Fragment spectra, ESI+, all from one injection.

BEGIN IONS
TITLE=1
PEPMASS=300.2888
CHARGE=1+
57.0703 77 C4H9+
62.0604 999 C2H8NO+
69.0702 29 C5H9+
71.0858 68 C5H11+
81.0700 37 C6H9+
83.0856 36 C6H11+
85.1012 38 C6H13+
95.0855 55 C7H11+
97.1012 26 C7H13+
109.1012 28 C8H13+
282.2786 33 C18H36NO+ (H2O lost)
283.2623 106 C18H35O2+ (NH3 lost)
300.2890 137 precursor
END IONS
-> C18H37NO2, seen as [M+H]+. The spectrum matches Palmitoylethanolamide, CCCCCCCCCCCCCCCC(=O)NCCO (MSI level 2). Lipid shorthand: NAE 16:0. Chain isomers are possible. Compound class: Organic acids and derivatives > Carboximidic acids and derivatives. Eluted at 300 s.

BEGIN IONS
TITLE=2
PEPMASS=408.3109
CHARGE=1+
67.0545 21 C5H7+
69.0702 33 C5H9+
71.0858 28 C5H11+
81.0336 42 C5H5O+
81.0700 33 C6H9+
83.0857 23 C6H11+
95.0856 25 C7H11+
100.1121 27 C6H14N+
125.0961 84 C8H13O+
150.1276 26 C10H16N+
164.1434 26 C11H18N+
178.1591 30 C12H20N+
179.1067 27 C11H15O2+
197.1172 47 C11H17O3+
212.2009 48 C13H26NO+
222.1492 21 C13H20NO2+
236.1645 31 C14H22NO2+
238.2169 25 C15H28NO+
278.2110 42 C17H28NO2+
284.2218 32 C16H30NO3+
290.2105 26 C18H28NO2+
306.2417 34 C19H32NO2+
308.2214 135 C18H30NO3+
344.2939 56 C23H38NO+ (CH2O2 + H2O lost)
362.3056 402 C23H40NO2+ (CH2O2 lost)
363.3088 43
390.3001 47 C24H40NO3+ (H2O lost)
408.3116 999 precursor
END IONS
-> Composition C24H42NO4+; not identified further. Eluted at 300 s.

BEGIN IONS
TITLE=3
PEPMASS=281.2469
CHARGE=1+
55.0547 350 C4H7+
57.0703 644 C4H9+
67.0545 454 C5H7+
69.0702 842 C5H9+
71.0858 696 C5H11+
81.0700 942 C6H9+
83.0856 740 C6H11+
85.1012 284 C6H13+
91.0542 129 C7H7+
93.0699 241 C7H9+
95.0855 999 C7H11+
97.1012 674 C7H13+
105.0699 135 C8H9+
107.0855 191 C8H11+
109.1012 505 C8H13+
111.1168 263 C8H15+
119.0855 234 C9H11+
121.1012 200
123.1168 270 C9H15+
133.1012 291 C10H13+
135.1168 146 C10H15+
137.1324 131 C10H17+
147.1168 224 C11H15+
155.1431 145 C10H19O+
161.1325 196
175.1482 133
245.2262 272 C18H29+ (2 H2O lost)
263.2367 168 C18H31O+ (H2O lost)
END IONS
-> Composition C18H33O2+; not identified further. Eluted at 298 s.

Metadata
Source given for the study: environmental samples
MS platform: Q Exactive
Study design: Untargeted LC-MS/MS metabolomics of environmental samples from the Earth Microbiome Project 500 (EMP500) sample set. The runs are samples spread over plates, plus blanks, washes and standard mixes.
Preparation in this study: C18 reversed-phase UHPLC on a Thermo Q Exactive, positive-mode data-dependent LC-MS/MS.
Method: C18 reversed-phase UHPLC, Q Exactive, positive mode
Data set: EMP 500 Metabolomics
Keywords: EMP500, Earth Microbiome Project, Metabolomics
